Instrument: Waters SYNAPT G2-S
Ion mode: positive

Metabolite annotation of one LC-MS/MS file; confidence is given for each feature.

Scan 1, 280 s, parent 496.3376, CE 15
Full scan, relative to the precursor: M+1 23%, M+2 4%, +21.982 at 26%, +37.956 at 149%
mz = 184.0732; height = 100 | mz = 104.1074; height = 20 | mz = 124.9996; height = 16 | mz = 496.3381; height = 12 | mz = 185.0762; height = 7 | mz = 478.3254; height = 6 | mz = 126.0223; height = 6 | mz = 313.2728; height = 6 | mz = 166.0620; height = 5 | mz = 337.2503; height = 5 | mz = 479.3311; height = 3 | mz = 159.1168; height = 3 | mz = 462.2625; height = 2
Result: Lipid: LPC 16:0 (C24H50NO7P, [M+H]+). Branching and the place of the chain on the backbone are not determined.
Annotated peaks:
  m/z 104.1074 C5H14NO+
  m/z 124.9996 C2H6O4P+
  m/z 184.0732 C5H15NO4P+
  m/z 313.2728 C19H37O3+
  m/z 337.2503 C17H38O4P+
  m/z 496.3381 precursor

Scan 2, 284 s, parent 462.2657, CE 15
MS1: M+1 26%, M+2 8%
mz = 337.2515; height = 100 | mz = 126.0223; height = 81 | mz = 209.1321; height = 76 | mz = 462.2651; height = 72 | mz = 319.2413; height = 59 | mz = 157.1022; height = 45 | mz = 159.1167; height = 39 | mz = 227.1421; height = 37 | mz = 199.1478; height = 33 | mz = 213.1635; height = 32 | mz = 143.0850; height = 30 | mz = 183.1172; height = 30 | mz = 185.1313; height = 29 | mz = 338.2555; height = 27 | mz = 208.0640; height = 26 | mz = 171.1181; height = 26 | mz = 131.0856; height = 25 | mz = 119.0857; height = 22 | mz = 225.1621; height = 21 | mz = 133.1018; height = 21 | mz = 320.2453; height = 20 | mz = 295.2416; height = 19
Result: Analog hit: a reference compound | CC(CCC(=O)NCCS(=O)(=O)O)C1CCC2C3CCC4CCCCC4(C)C3CC(O)C12C | [M+H-H2O]+ | delta -4.0313 | -H4. Ion formula C26H40NO4S+. Treat the relationship as a lead only.
Annotated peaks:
  m/z 119.0857 C9H11+
  m/z 126.0223 C2H8NO3S+
  m/z 131.0856 C10H11+
  m/z 133.1018 C10H13+
  m/z 143.0850 C11H11+
  m/z 157.1022 C12H13+
  m/z 159.1167 C12H15+
  m/z 171.1181 C13H15+
  m/z 183.1172 C14H15+
  m/z 199.1478 C15H19+
  m/z 208.0640 C7H14NO4S+
  m/z 209.1321 C16H17+
  m/z 213.1635 C16H21+
  m/z 295.2416 C22H31+
  m/z 319.2413 C24H31+
  m/z 337.2515 C24H33O+
  m/z 462.2651 precursor

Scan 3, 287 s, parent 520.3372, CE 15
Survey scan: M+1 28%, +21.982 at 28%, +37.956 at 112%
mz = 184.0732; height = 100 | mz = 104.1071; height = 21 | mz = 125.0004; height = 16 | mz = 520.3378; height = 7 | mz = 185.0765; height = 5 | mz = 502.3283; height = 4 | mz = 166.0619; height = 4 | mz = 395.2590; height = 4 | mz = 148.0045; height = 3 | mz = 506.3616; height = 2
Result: LPC 18:2, C26H50NO7P, [M+H]+; lysophosphatidylcholine by its class-specific fragments.
Annotated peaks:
  m/z 104.1071 C5H14NO+
  m/z 125.0004 C2H6O4P+
  m/z 184.0732 C5H15NO4P+
  m/z 502.3283 C26H49NO6P+ loss of H2O
  m/z 520.3378 precursor

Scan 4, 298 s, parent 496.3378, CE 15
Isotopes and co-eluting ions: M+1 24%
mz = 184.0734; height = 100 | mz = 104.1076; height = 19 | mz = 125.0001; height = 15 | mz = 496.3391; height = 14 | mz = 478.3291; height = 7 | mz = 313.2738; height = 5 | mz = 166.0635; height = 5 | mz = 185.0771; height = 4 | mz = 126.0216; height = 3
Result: Level 3: LPC 16:0 | C24H50NO7P | [M+H]+. The spectrum gives chain length, not branching or attachment site.
Annotated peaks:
  m/z 104.1076 C5H14NO+
  m/z 125.0001 C2H6O4P+
  m/z 166.0635 C5H13NO3P+
  m/z 184.0734 C5H15NO4P+
  m/z 313.2738 C19H37O3+
  m/z 478.3291 C24H49NO6P+ loss of H2O
  m/z 496.3391 precursor

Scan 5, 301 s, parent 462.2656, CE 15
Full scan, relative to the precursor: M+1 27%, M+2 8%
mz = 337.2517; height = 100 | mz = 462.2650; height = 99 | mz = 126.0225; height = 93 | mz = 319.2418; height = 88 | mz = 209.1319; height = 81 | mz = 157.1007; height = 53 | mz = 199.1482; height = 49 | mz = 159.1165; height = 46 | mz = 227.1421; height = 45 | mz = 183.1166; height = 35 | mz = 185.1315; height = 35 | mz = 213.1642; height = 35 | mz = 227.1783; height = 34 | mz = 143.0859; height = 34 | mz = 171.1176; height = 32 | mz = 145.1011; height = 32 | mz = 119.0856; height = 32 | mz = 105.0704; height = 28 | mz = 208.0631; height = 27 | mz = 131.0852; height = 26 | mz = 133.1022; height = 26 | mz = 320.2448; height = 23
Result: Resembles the [M+H-2H2O]+ spectrum of Taurodeoxycholic acid (CC(CCC(=O)NCCS(=O)(=O)O)C1CCC2C3CCC4CC(O)CCC4(C)C3CC(O)C12C, m/z 464.2829); the precursor differs by -H2. Ion formula C26H40NO4S+. The link is tentative.
Annotated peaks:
  m/z 105.0704 C8H9+
  m/z 119.0856 C9H11+
  m/z 126.0225 C2H8NO3S+
  m/z 131.0852 C10H11+
  m/z 133.1022 C10H13+
  m/z 143.0859 C11H11+
  m/z 145.1011 C11H13+
  m/z 157.1007 C12H13+
  m/z 159.1165 C12H15+
  m/z 171.1176 C13H15+
  m/z 183.1166 C14H15+
  m/z 199.1482 C15H19+
  m/z 208.0631 C7H14NO4S+
  m/z 209.1319 C16H17+
  m/z 213.1642 C16H21+
  m/z 319.2418 C24H31+
  m/z 337.2517 C24H33O+
  m/z 462.2650 precursor

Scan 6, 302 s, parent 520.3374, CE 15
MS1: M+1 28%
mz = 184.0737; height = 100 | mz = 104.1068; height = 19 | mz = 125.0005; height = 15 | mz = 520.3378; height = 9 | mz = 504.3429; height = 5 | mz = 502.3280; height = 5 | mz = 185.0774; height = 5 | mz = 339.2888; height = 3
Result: Level 3: LPC 18:2 | C26H50NO7P | [M+H]+.
Annotated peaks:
  m/z 104.1068 C5H14NO+
  m/z 125.0005 C2H6O4P+
  m/z 184.0737 C5H15NO4P+
  m/z 502.3280 C26H49NO6P+ loss of H2O
  m/z 520.3378 precursor

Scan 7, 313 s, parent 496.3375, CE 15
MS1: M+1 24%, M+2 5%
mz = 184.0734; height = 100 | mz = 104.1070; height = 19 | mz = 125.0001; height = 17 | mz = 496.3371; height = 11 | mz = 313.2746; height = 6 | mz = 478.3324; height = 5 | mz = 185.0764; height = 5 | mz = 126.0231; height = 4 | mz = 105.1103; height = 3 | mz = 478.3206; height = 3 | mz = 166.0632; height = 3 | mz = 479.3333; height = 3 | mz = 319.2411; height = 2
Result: Fragments are those of a lysophosphatidylcholine. Mass fits LPC 16:0, C24H50NO7P, as [M+H]+.
Annotated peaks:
  m/z 104.1070 C5H14NO+
  m/z 125.0001 C2H6O4P+
  m/z 184.0734 C5H15NO4P+
  m/z 313.2746 C19H37O3+
  m/z 478.3324 C24H49NO6P+ loss of H2O
  m/z 496.3371 precursor

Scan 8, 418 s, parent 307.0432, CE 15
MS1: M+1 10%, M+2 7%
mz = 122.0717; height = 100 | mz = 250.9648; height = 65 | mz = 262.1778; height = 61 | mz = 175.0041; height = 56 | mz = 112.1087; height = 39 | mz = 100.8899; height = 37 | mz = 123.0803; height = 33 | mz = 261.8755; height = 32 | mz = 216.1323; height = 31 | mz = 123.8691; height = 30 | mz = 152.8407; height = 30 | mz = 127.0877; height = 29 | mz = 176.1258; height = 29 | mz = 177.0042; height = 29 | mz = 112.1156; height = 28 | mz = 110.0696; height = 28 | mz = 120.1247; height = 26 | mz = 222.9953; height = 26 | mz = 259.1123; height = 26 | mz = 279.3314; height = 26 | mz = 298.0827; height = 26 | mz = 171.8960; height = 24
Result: Unassigned.

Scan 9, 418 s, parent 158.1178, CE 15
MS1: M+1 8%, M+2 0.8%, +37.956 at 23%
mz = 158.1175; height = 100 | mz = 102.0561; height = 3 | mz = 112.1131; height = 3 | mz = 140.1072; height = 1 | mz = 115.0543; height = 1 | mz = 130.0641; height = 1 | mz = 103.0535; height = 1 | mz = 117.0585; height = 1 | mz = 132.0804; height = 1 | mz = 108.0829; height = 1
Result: Composition C8H16NO2+; not identified further. Confidence 0.91.
Annotated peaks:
  m/z 102.0561 C4H8NO2+ loss of C4H8
  m/z 112.1131 C7H14N+ loss of CH2O2
  m/z 140.1072 C8H14NO+ loss of H2O
  m/z 158.1175 precursor

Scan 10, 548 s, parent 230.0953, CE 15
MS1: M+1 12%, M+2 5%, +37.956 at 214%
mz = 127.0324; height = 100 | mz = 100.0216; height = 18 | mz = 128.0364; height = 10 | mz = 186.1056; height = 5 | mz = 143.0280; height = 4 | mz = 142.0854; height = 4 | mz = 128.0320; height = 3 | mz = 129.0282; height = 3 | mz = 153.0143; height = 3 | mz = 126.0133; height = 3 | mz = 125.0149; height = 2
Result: Composition C9H16N3O2S+; not identified further. Confidence 0.92.
Annotated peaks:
  m/z 100.0216 C4H6NS+
  m/z 127.0324 C5H7N2S+
  m/z 143.0280 C5H7N2OS+ loss of C4H9NO
  m/z 186.1056 C8H16N3S+ loss of CO2

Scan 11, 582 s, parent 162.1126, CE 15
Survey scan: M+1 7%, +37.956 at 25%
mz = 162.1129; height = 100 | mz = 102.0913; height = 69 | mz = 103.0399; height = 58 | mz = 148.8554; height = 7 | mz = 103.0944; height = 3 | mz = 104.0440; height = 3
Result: Composition C7H16NO3+; not identified further. Confidence 1.00.
Annotated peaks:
  m/z 102.0913 C5H12NO+ loss of C2H4O2
  m/z 103.0399 C4H7O3+ loss of C3H9N
  m/z 162.1129 precursor

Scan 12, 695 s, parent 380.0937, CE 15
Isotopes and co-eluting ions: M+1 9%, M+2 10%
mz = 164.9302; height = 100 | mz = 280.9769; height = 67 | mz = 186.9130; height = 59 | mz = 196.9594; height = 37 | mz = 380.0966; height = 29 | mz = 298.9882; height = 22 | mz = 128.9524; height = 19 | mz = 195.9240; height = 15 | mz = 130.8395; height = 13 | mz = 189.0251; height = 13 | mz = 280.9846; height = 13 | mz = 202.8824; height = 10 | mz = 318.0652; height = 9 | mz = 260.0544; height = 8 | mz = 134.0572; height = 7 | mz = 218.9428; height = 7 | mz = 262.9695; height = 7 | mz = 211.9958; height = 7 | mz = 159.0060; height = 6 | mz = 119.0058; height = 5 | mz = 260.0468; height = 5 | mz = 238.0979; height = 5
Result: No confident match or formula.

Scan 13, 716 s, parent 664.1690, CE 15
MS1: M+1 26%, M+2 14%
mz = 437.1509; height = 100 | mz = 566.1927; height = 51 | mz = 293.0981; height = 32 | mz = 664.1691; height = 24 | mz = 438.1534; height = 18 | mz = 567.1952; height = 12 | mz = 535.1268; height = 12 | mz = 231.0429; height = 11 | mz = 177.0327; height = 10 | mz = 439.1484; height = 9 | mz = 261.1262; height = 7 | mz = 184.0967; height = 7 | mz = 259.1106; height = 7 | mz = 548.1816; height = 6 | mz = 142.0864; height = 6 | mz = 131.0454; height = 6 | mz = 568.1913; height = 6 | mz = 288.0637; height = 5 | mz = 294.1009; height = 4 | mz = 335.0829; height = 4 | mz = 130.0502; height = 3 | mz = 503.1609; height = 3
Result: No confident match or formula.

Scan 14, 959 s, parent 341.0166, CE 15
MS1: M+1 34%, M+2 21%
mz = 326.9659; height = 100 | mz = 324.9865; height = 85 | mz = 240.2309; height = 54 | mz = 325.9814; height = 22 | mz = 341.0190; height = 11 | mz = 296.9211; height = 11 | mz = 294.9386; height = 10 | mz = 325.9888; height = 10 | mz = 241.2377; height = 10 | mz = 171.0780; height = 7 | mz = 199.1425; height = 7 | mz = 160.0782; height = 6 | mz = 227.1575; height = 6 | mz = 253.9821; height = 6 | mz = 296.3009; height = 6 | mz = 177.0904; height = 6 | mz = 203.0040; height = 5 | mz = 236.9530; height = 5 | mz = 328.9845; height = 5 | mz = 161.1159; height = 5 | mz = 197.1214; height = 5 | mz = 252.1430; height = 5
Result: No annotation.

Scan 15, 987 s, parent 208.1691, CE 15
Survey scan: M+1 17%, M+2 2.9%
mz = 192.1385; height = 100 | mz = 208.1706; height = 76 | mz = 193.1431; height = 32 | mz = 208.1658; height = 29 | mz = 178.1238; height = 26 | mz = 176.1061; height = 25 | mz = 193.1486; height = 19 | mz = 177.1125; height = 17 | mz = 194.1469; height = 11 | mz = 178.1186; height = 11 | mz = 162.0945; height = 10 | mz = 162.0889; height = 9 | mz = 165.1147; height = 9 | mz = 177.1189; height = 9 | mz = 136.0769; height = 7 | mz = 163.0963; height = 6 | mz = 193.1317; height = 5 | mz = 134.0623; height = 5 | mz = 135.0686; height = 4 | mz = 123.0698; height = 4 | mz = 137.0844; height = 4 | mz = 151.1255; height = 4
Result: Composition C13H22NO+; not identified further. Another ion of the same compound would help confirm this. Confidence 0.93.
Annotated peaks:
  m/z 136.0769 C8H10NO+ loss of C5H12
  m/z 178.1238 C11H16NO+ loss of C2H6
  m/z 192.1385 C12H18NO+ loss of CH4
  m/z 208.1706 precursor

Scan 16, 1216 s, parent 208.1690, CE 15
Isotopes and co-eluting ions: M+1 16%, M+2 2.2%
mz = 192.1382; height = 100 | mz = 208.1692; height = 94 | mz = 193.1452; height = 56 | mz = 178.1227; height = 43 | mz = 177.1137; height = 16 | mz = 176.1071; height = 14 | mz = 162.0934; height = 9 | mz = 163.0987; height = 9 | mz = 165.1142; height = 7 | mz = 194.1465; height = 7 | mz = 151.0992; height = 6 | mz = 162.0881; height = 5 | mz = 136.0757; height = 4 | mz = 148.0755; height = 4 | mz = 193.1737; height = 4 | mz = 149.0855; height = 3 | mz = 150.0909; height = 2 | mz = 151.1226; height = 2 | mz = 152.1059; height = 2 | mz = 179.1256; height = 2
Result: Composition C13H22NO+; not identified further. Another ion of the same compound would help confirm this. Confidence 0.92.
Annotated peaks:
  m/z 136.0757 C8H10NO+ loss of C5H12
  m/z 178.1227 C11H16NO+ loss of C2H6
  m/z 192.1382 C12H18NO+ loss of CH4
  m/z 208.1692 precursor

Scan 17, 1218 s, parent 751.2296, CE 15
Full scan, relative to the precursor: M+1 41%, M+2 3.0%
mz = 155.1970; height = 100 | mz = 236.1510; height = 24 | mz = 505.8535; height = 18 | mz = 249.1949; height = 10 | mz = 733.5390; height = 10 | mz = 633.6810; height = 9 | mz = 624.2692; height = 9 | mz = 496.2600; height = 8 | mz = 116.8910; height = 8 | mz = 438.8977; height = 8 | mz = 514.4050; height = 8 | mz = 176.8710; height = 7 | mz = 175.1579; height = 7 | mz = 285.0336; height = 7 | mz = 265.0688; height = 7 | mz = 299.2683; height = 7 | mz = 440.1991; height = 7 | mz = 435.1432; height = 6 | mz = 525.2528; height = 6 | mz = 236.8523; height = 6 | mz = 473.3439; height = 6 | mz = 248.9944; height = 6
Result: No confident match or formula.

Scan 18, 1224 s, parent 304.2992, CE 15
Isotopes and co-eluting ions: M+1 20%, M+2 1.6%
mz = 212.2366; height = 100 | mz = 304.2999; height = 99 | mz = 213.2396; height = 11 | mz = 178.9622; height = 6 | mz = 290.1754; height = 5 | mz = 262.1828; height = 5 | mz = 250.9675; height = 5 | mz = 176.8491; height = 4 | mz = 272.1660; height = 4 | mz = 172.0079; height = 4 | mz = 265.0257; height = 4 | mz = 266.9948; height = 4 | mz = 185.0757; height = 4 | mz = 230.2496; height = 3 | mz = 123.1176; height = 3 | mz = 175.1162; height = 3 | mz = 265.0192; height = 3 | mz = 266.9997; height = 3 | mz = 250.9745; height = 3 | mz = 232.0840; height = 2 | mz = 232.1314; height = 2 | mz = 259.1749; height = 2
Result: Benzododecinium, CCCCCCCCCCCC[N+](C)(C)Cc1ccccc1 or a close isomer (C21H38N, [M]+). Class: Benzene and substituted derivatives. Confidence 0.94.
Possible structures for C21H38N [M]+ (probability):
  Benzododecinium, CCCCCCCCCCCC[N+](C)(C)Cc1ccccc1 (0.94)
  other (0.06)
Annotated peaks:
  m/z 212.2366 C14H30N+ loss of C7H8
  m/z 304.2999 precursor

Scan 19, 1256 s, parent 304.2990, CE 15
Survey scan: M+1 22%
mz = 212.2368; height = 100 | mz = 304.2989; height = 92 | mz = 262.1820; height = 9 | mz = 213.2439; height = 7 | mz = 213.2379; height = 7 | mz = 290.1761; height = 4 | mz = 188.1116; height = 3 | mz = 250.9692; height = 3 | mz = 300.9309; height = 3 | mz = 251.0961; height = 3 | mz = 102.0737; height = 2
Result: Benzododecinium, CCCCCCCCCCCC[N+](C)(C)Cc1ccccc1 or a close isomer (C21H38N, [M]+). Confidence 0.94.
Possible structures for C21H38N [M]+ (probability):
  Benzododecinium, CCCCCCCCCCCC[N+](C)(C)Cc1ccccc1 (0.94)
  other (0.06)
Annotated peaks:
  m/z 212.2368 C14H30N+ loss of C7H8
  m/z 304.2989 precursor

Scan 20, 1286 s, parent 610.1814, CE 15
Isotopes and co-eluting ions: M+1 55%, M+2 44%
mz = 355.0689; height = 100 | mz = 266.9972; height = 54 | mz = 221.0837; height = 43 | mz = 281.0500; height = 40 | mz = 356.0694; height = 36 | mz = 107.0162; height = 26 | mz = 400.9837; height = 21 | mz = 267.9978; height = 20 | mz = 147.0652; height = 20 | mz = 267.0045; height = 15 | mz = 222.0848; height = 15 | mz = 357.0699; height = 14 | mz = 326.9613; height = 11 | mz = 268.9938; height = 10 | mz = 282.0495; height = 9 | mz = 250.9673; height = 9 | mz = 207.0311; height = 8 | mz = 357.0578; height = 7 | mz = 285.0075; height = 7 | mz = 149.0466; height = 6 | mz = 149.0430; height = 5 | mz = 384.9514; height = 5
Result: Unknown.

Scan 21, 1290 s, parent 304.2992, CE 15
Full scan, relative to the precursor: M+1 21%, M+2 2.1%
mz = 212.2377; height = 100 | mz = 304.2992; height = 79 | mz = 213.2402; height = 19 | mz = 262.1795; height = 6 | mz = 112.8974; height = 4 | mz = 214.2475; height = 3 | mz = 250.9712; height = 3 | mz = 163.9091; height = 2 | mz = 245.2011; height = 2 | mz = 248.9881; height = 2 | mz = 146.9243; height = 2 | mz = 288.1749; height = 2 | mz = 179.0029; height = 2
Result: Benzododecinium, CCCCCCCCCCCC[N+](C)(C)Cc1ccccc1 or a close isomer (C21H38N, [M]+). Class: Benzene and substituted derivatives. Confidence 0.94.
Possible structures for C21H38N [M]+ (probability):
  Benzododecinium, CCCCCCCCCCCC[N+](C)(C)Cc1ccccc1 (0.94)
  other (0.06)
Annotated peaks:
  m/z 212.2377 C14H30N+ loss of C7H8
  m/z 304.2992 precursor

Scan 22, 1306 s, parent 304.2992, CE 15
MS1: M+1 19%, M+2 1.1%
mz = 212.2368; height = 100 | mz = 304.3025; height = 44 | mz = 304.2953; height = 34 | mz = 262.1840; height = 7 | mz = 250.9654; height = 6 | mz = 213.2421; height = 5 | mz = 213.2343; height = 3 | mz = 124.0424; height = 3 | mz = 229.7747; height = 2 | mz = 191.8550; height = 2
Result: Benzododecinium, CCCCCCCCCCCC[N+](C)(C)Cc1ccccc1 or a close isomer (C21H38N, [M]+). Confidence 0.94.
Possible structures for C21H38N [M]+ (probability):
  Benzododecinium, CCCCCCCCCCCC[N+](C)(C)Cc1ccccc1 (0.94)
  other (0.06)
Annotated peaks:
  m/z 212.2368 C14H30N+ loss of C7H8
  m/z 304.3025 precursor

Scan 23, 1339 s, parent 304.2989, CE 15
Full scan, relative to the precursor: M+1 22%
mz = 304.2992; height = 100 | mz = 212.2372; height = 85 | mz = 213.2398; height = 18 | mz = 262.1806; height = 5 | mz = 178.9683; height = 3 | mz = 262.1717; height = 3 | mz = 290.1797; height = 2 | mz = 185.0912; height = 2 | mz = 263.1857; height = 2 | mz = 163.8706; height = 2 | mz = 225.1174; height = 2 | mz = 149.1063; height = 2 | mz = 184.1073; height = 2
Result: Benzododecinium, CCCCCCCCCCCC[N+](C)(C)Cc1ccccc1 or a close isomer (C21H38N, [M]+). Confidence 0.95.
Possible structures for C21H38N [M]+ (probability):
  Benzododecinium, CCCCCCCCCCCC[N+](C)(C)Cc1ccccc1 (0.95)
  other (0.05)
Annotated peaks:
  m/z 212.2372 C14H30N+ loss of C7H8
  m/z 304.2992 precursor

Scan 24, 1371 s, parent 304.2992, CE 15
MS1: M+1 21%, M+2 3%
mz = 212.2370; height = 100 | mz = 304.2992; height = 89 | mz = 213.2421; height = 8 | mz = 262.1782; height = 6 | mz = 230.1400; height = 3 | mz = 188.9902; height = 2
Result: Benzododecinium, CCCCCCCCCCCC[N+](C)(C)Cc1ccccc1 or a close isomer (C21H38N, [M]+). Class: Benzene and substituted derivatives. Confidence 0.94.
Possible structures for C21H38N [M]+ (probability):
  Benzododecinium, CCCCCCCCCCCC[N+](C)(C)Cc1ccccc1 (0.94)
  other (0.06)
Annotated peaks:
  m/z 212.2370 C14H30N+ loss of C7H8
  m/z 304.2992 precursor

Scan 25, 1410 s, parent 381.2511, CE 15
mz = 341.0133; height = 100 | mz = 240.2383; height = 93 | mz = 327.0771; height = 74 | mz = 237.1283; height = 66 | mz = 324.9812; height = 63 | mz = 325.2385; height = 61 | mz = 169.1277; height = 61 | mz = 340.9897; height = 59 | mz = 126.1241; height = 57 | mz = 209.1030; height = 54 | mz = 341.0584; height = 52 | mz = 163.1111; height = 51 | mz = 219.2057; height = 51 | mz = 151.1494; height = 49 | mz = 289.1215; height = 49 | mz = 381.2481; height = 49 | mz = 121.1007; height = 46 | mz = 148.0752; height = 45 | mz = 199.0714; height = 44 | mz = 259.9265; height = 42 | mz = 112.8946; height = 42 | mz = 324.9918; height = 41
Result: Unassigned.

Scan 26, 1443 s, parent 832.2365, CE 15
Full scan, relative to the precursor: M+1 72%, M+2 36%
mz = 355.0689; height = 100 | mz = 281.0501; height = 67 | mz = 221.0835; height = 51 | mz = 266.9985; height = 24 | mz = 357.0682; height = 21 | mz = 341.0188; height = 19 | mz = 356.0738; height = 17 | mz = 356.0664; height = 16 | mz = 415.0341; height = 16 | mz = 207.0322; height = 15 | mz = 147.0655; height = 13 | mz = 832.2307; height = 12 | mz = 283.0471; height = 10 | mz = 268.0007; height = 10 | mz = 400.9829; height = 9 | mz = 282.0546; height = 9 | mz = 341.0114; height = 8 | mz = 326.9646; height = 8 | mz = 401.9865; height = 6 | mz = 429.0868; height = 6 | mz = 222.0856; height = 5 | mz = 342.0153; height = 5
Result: Unknown.

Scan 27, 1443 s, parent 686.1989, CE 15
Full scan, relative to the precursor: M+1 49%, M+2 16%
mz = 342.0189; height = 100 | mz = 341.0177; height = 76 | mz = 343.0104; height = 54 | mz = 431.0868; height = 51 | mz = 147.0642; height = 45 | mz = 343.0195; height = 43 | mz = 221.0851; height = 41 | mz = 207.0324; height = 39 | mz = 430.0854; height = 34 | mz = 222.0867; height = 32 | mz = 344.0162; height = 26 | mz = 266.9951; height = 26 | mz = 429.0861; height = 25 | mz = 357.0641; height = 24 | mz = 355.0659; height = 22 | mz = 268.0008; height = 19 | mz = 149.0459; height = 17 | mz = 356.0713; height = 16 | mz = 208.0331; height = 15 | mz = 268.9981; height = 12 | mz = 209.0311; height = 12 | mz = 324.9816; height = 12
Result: No confident match or formula.

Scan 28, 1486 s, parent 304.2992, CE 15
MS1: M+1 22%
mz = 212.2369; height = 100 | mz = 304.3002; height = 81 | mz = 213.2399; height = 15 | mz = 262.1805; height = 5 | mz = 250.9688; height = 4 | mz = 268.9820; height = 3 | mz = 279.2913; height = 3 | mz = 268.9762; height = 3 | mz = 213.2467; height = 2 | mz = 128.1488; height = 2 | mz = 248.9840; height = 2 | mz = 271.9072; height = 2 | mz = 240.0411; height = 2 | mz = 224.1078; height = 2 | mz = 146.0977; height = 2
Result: Benzododecinium, CCCCCCCCCCCC[N+](C)(C)Cc1ccccc1 or a close isomer (C21H38N, [M]+). Confidence 0.94.
Possible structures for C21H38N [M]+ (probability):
  Benzododecinium, CCCCCCCCCCCC[N+](C)(C)Cc1ccccc1 (0.94)
  other (0.06)
Annotated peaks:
  m/z 212.2369 C14H30N+ loss of C7H8
  m/z 304.3002 precursor
